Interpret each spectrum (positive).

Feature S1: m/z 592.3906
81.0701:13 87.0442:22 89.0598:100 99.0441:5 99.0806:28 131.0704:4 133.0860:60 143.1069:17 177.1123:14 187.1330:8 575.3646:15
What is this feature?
Likely formula C26H54O13 ([M+NH4]+, ion C26H58NO13+). Class: Organooxygen compounds. Retention 320 s.
Peak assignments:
575.3646 C26H55O13+ loss of NH3
187.1330 C10H19O3+
177.1123 C8H17O4+
143.1069 C8H15O2+
133.0860 C6H13O3+
131.0704 C6H11O3+
99.0806 C6H11O+
99.0441 C5H7O2+
89.0598 C4H9O2+
87.0442 C4H7O2+
81.0701 C6H9+

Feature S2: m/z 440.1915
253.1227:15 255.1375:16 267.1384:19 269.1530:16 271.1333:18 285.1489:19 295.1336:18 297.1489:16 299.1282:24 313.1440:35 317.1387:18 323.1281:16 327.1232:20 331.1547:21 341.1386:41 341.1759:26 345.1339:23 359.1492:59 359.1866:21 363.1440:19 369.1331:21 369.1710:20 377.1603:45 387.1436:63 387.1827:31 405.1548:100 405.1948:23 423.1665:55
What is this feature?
Likely formula C21H26O9 ([M+NH4]+, ion C21H30NO9+). Retention 321 s.
Peak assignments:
423.1665 C21H27O9+ loss of NH3
405.1548 C21H25O8+ loss of H2O + NH3
387.1436 C21H23O7+ loss of 2 H2O + NH3
377.1603 C20H25O7+ loss of CH5NO2
369.1331 C21H21O6+ loss of H9NO3
363.1440 C19H23O7+ loss of C2H7NO2
359.1492 C20H23O6+ loss of CH7NO3
345.1339 C19H21O6+ loss of C2H9NO3
341.1386 C20H21O5+ loss of CH9NO4
331.1547 C19H23O5+
327.1232 C19H19O5+
323.1281 C20H19O4+
317.1387 C18H21O5+
313.1440 C19H21O4+
299.1282 C18H19O4+
297.1489 C19H21O3+
295.1336 C19H19O3+
285.1489 C18H21O3+
271.1333 C17H19O3+
269.1530 C18H21O2+
267.1384 C18H19O2+
255.1375 C17H19O2+

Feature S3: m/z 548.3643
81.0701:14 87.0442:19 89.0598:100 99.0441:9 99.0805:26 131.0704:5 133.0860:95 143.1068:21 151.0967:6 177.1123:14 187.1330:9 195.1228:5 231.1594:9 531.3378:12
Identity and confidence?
Likely formula C24H50O12 ([M+NH4]+, ion C24H54NO12+). Class: Organooxygen compounds. Retention 323 s.
Peak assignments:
531.3378 C24H51O12+ loss of NH3
231.1594 C12H23O4+
195.1228 C8H19O5+
187.1330 C10H19O3+
177.1123 C8H17O4+
151.0967 C6H15O4+
143.1068 C8H15O2+
133.0860 C6H13O3+
131.0704 C6H11O3+
99.0805 C6H11O+
99.0441 C5H7O2+
89.0598 C4H9O2+
87.0442 C4H7O2+
81.0701 C6H9+

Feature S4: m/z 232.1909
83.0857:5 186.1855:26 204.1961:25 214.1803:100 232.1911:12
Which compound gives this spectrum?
Likely formula C12H25NO3 ([M+H]+, ion C12H26NO3+). Class: Carboxylic acids and derivatives. Retention 324 s.
Ranked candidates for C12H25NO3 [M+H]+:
0.07 CCCCCCCC(O)CNC(C)C(=O)O (in silico)
0.06 2-amino-3-hydroxydodecanoic acid, CCCCCCCCCC(O)C(N)C(=O)O
0.05 CCCCCCCCNC(C(=O)O)C(C)O
0.82 none of these
Peak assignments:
232.1911 C12H26NO3+ precursor
214.1803 C12H24NO2+ loss of H2O
204.1961 C11H26NO2+ loss of CO
186.1855 C11H24NO+ loss of CH2O2
83.0857 C6H11+

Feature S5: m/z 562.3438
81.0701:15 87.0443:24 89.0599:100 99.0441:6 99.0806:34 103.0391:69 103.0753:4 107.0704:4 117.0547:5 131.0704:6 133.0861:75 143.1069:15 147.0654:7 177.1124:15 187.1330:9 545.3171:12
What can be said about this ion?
Likely formula C24H48O13 ([M+NH4]+, ion C24H52NO13+). Retention 326 s.
Peak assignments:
545.3171 C24H49O13+ loss of NH3
187.1330 C10H19O3+
177.1124 C8H17O4+
147.0654 C6H11O4+
143.1069 C8H15O2+
133.0861 C6H13O3+
131.0704 C6H11O3+
117.0547 C5H9O3+
107.0704 C4H11O3+
103.0753 C5H11O2+
103.0391 C4H7O3+
99.0806 C6H11O+
99.0441 C5H7O2+
89.0599 C4H9O2+
87.0443 C4H7O2+
81.0701 C6H9+

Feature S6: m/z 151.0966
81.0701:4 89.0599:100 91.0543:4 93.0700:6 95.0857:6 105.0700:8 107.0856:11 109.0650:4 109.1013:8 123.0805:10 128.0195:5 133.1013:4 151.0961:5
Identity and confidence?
The ion is C6H15O4+. Class: Organooxygen compounds. Possibly formed in the source. Retention 327 s.
Peak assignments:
151.0961 C6H15O4+ precursor
89.0599 C4H9O2+ loss of C2H6O2

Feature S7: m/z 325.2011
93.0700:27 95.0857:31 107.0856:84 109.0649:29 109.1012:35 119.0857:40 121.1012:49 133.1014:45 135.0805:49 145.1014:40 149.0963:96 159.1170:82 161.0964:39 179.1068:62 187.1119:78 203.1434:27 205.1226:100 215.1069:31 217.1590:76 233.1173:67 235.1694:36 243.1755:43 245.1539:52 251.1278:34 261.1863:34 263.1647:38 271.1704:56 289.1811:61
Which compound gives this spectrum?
The ion is C18H29O5+. Retention 327 s.
Peak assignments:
289.1811 C18H25O3+ loss of 2 H2O
271.1704 C18H23O2+ loss of 3 H2O
263.1647 C16H23O3+ loss of C2H6O2
251.1278 C14H19O4+ loss of C4H10O
245.1539 C16H21O2+ loss of C2H8O3
243.1755 C17H23O+ loss of CH6O4
235.1694 C15H23O2+ loss of C3H6O3
217.1590 C15H21O+
205.1226 C13H17O2+
203.1434 C14H19O+
179.1068 C11H15O2+
161.0964 C11H13O+
159.1170 C12H15+
149.0963 C10H13O+
145.1014 C11H13+
135.0805 C9H11O+
133.1014 C10H13+
121.1012 C9H13+
119.0857 C9H11+
109.1012 C8H13+
109.0649 C7H9O+
107.0856 C8H11+
95.0857 C7H11+
93.0700 C7H9+

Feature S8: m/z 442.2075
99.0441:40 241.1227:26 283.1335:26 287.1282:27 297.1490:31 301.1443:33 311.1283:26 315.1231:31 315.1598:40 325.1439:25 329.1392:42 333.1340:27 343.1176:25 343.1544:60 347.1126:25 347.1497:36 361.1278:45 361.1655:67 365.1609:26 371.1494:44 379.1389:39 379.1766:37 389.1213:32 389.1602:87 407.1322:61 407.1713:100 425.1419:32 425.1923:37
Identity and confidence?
Likely formula C21H28O9 ([M+NH4]+, ion C21H32NO9+). Retention 328 s.
Peak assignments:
407.1713 C21H27O8+ loss of H2O + NH3
389.1602 C21H25O7+ loss of 2 H2O + NH3
379.1766 C20H27O7+ loss of CH5NO2
379.1389 C19H23O8+ loss of C2H9NO
371.1494 C21H23O6+ loss of H9NO3
365.1609 C19H25O7+ loss of C2H7NO2
361.1655 C20H25O6+ loss of CH7NO3
361.1278 C19H21O7+ loss of C2H11NO2
347.1497 C19H23O6+ loss of C2H9NO3
347.1126 C18H19O7+ loss of C3H13NO2
343.1544 C20H23O5+ loss of CH9NO4
343.1176 C19H19O6+ loss of C2H13NO3
333.1340 C18H21O6+
329.1392 C19H21O5+
325.1439 C20H21O4+
315.1598 C19H23O4+
315.1231 C18H19O5+
311.1283 C19H19O4+
301.1443 C18H21O4+
297.1490 C19H21O3+
283.1335 C18H19O3+
241.1227 C16H17O2+
99.0441 C5H7O2+

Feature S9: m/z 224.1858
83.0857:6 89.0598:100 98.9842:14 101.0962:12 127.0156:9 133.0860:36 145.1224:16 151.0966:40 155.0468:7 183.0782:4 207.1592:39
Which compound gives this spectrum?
Triethylene glycol monobutyl ether, CCCCOCCOCCOCCO; C10H22O4, [M+NH4]+. No standard was run. Class: Organooxygen compounds. Retention 329 s.
Ranked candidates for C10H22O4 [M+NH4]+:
0.96 Triethylene glycol monobutyl ether, CCCCOCCOCCOCCO
0.04 none of these
Peak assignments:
207.1592 C10H23O4+ loss of NH3
151.0966 C6H15O4+ loss of C4H11N
145.1224 C8H17O2+ loss of C2H9NO2
101.0962 C6H13O+
89.0598 C4H9O2+
83.0857 C6H11+

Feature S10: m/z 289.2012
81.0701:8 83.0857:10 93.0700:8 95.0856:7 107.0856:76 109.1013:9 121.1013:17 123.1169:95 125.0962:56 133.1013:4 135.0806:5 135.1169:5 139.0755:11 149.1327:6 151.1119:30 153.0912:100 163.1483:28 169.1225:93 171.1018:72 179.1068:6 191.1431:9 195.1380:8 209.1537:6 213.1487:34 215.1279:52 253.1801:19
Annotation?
Likely formula C15H28O5 ([M+H]+, ion C15H29O5+). Retention 330 s.
Peak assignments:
253.1801 C15H25O3+ loss of 2 H2O
215.1279 C11H19O4+ loss of C4H10O
213.1487 C12H21O3+ loss of C3H8O2
209.1537 C13H21O2+ loss of C2H8O3
195.1380 C12H19O2+ loss of C3H10O3
191.1431 C13H19O+ loss of C2H10O4
171.1018 C9H15O3+
169.1225 C10H17O2+
163.1483 C12H19+
153.0912 C9H13O2+
151.1119 C10H15O+
149.1327 C11H17+
139.0755 C8H11O2+
135.1169 C10H15+
135.0806 C9H11O+
133.1013 C10H13+
125.0962 C8H13O+
123.1169 C9H15+
121.1013 C9H13+
109.1013 C8H13+
107.0856 C8H11+
95.0856 C7H11+
93.0700 C7H9+
83.0857 C6H11+
81.0701 C6H9+

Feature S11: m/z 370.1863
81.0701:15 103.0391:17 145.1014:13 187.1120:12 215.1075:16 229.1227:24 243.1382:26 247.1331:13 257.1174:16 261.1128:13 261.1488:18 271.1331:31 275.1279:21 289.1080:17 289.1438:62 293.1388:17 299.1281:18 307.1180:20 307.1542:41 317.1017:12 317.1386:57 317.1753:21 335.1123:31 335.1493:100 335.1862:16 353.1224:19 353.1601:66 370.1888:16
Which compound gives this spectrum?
Likely formula C18H24O7 ([M+NH4]+, ion C18H28NO7+). Retention 330 s.
Peak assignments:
370.1888 C18H28NO7+ precursor
353.1601 C18H25O7+ loss of NH3
335.1493 C18H23O6+ loss of H2O + NH3
317.1386 C18H21O5+ loss of 2 H2O + NH3
307.1542 C17H23O5+ loss of CH5NO2
307.1180 C16H19O6+ loss of C2H9NO
299.1281 C18H19O4+ loss of H9NO3
293.1388 C16H21O5+ loss of C2H7NO2
289.1438 C17H21O4+ loss of CH7NO3
289.1080 C16H17O5+ loss of C2H11NO2
275.1279 C16H19O4+ loss of C2H9NO3
271.1331 C17H19O3+ loss of CH9NO4
261.1488 C16H21O3+
261.1128 C15H17O4+
257.1174 C16H17O3+
247.1331 C15H19O3+
243.1382 C16H19O2+
229.1227 C15H17O2+
187.1120 C13H15O+
145.1014 C11H13+
103.0391 C4H7O3+
81.0701 C6H9+

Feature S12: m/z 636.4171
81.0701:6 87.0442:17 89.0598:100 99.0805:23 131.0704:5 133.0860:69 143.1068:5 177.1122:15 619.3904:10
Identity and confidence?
Likely formula C28H58O14 ([M+NH4]+, ion C28H62NO14+). Retention 331 s.
Peak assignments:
619.3904 C28H59O14+ loss of NH3
177.1122 C8H17O4+
143.1068 C8H15O2+
133.0860 C6H13O3+
131.0704 C6H11O3+
99.0805 C6H11O+
89.0598 C4H9O2+
87.0442 C4H7O2+
81.0701 C6H9+

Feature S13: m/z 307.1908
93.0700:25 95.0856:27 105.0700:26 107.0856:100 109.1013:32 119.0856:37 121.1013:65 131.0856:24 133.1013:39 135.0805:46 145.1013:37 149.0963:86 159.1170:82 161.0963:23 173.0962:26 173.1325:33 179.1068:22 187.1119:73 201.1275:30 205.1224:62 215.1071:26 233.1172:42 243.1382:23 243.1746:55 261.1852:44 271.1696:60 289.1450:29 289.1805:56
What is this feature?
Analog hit: Damsin | C=C1C(=O)OC2C1CCC(C)C1CCC(=O)C12C | [M+H]+ | delta +58.0419 | +C3H6O. 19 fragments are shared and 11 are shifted. Ion C18H27O4+, neutral C18H26O4. The formula is firmer than the structure. Retention 331 s.
Peak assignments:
289.1805 C18H25O3+ loss of H2O
271.1696 C18H23O2+ loss of 2 H2O
261.1852 C17H25O2+ loss of CH2O2
243.1746 C17H23O+ loss of CH2O2 + H2O
233.1172 C14H17O3+ loss of C4H10O
205.1224 C13H17O2+
201.1275 C14H17O+
187.1119 C13H15O+
179.1068 C11H15O2+
173.0962 C12H13O+
161.0963 C11H13O+
159.1170 C12H15+
149.0963 C10H13O+
145.1013 C11H13+
135.0805 C9H11O+
133.1013 C10H13+
131.0856 C10H11+
121.1013 C9H13+
119.0856 C9H11+
107.0856 C8H11+
105.0700 C8H9+
95.0856 C7H11+
93.0700 C7H9+

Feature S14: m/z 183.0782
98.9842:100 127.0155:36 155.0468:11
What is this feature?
Triethyl phosphate, CCOP(=O)(OCC)OCC; C6H15O4P, [M+H]+. No standard was run. Class: Organic phosphoric acids and derivatives. Retention 333 s.
Ranked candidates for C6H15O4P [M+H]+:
0.98 Triethyl phosphate, CCOP(=O)(OCC)OCC
0.02 none of these
Peak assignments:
155.0468 C4H12O4P+ loss of C2H4
127.0155 C2H8O4P+ loss of C4H8
98.9842 H4O4P+ loss of C6H12

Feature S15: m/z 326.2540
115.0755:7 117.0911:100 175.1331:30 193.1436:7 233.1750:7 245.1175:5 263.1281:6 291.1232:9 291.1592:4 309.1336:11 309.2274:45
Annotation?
Likely formula C15H32O6 ([M+NH4]+, ion C15H36NO6+). Class: Organooxygen compounds. Retention 335 s.
Peak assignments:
309.2274 C15H33O6+ loss of NH3
233.1750 C12H25O4+ loss of C3H11NO2
193.1436 C9H21O4+
175.1331 C9H19O3+
117.0911 C6H13O2+
115.0755 C6H11O2+

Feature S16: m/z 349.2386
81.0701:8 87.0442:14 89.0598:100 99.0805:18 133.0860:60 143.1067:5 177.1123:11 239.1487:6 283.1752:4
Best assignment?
Ion formula probably C21H33O4+. Retention 340 s.
Peak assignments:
143.1067 C8H15O2+
99.0805 C6H11O+
87.0442 C4H7O2+
81.0701 C6H9+

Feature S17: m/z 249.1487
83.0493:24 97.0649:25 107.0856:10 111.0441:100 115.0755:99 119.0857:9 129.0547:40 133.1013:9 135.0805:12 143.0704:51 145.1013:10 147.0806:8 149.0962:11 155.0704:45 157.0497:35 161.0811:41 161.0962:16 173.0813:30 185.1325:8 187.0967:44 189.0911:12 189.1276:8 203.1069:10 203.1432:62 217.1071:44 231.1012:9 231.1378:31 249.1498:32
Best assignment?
The ion is C15H21O3+. Retention 342 s.
Peak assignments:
249.1498 C15H21O3+ precursor
231.1378 C15H19O2+ loss of H2O
203.1432 C14H19O+ loss of CH2O2
203.1069 C13H15O2+ loss of C2H6O
189.1276 C13H17O+ loss of C2H4O2
189.0911 C12H13O2+ loss of C3H8O
185.1325 C14H17+ loss of CH2O2 + H2O
161.0962 C11H13O+ loss of C4H8O2
155.0704 C8H11O3+ loss of C7H10
149.0962 C10H13O+
147.0806 C10H11O+
145.1013 C11H13+
143.0704 C7H11O3+
135.0805 C9H11O+
133.1013 C10H13+
129.0547 C6H9O3+
119.0857 C9H11+
115.0755 C6H11O2+
111.0441 C6H7O2+
107.0856 C8H11+
97.0649 C6H9O+
83.0493 C5H7O+

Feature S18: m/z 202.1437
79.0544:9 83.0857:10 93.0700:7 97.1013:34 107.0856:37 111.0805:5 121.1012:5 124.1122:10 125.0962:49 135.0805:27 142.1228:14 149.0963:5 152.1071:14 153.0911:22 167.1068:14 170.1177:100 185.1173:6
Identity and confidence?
Likely formula C10H19NO3 ([M+H]+, ion C10H20NO3+). Class: Fatty Acyls. Retention 342 s.
Ranked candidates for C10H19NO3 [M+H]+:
0.42 methyl 9-amino-9-oxononanoate, COC(=O)CCCCCCCC(N)=O
0.03 10-amino-10-oxodecanoic acid, NC(=O)CCCCCCCCC(=O)O
0.03 8-amino-3,6-dimethyl-8-oxooctanoic acid, CC(CCC(C)CC(=O)O)CC(N)=O
0.52 none of these
Peak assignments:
185.1173 C10H17O3+ loss of NH3
170.1177 C9H16NO2+ loss of CH4O
167.1068 C10H15O2+ loss of H2O + NH3
153.0911 C9H13O2+ loss of CH7NO
152.1071 C9H14NO+ loss of CH6O2
149.0963 C10H13O+ loss of 2 H2O + NH3
142.1228 C8H16NO+ loss of C2H4O2
135.0805 C9H11O+ loss of CH9NO2
125.0962 C8H13O+ loss of C2H7NO2
124.1122 C8H14N+ loss of C2H6O3
121.1012 C9H13+ loss of CH7NO3
111.0805 C7H11O+ loss of C3H9NO2
107.0856 C8H11+ loss of C2H9NO3
97.1013 C7H13+
93.0700 C7H9+
83.0857 C6H11+
79.0544 C6H7+

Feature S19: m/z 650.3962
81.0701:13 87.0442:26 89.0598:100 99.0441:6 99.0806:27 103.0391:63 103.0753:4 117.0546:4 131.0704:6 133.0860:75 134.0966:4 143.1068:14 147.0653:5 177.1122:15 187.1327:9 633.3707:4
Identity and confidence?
Likely formula C28H56O15 ([M+NH4]+, ion C28H60NO15+). Class: Carboxylic acids and derivatives. Retention 342 s.
Ranked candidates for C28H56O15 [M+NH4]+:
0.06 CCOC(=O)COCCOCCOCCOCCOCCOCCOCCOCCOCCOCCOCCOCCO (in silico)
0.04 COC(=O)CCOCCOCCOCCOCCOCCOCCOCCOCCOCCOCCOCCOCCO
0.90 none of these
Peak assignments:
633.3707 C28H57O15+ loss of NH3
187.1327 C10H19O3+
177.1122 C8H17O4+
147.0653 C6H11O4+
143.1068 C8H15O2+
133.0860 C6H13O3+
131.0704 C6H11O3+
117.0546 C5H9O3+
103.0753 C5H11O2+
103.0391 C4H7O3+
99.0806 C6H11O+
99.0441 C5H7O2+
89.0598 C4H9O2+
87.0442 C4H7O2+
81.0701 C6H9+

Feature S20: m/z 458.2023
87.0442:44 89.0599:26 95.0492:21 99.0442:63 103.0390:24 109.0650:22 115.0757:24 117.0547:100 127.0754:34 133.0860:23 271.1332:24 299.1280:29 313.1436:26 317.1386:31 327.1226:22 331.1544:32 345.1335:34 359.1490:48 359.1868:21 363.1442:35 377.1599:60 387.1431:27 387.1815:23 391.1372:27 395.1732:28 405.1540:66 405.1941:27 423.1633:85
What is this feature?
Likely formula C21H28O10 ([M+NH4]+, ion C21H32NO10+). Retention 343 s.
Peak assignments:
405.1540 C21H25O8+ loss of 2 H2O + NH3
387.1431 C21H23O7+ loss of H9NO3
377.1599 C20H25O7+ loss of CH7NO3
363.1442 C19H23O7+ loss of C2H9NO3
359.1490 C20H23O6+ loss of CH9NO4
345.1335 C19H21O6+
331.1544 C19H23O5+
327.1226 C19H19O5+
317.1386 C18H21O5+
313.1436 C19H21O4+
299.1280 C18H19O4+
133.0860 C6H13O3+
127.0754 C7H11O2+
117.0547 C5H9O3+
115.0757 C6H11O2+
109.0650 C7H9O+
103.0390 C4H7O3+
99.0442 C5H7O2+
95.0492 C6H7O+
89.0599 C4H9O2+
87.0442 C4H7O2+

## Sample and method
Source given for the study: environmental samples
Instrument: Q Exactive
Study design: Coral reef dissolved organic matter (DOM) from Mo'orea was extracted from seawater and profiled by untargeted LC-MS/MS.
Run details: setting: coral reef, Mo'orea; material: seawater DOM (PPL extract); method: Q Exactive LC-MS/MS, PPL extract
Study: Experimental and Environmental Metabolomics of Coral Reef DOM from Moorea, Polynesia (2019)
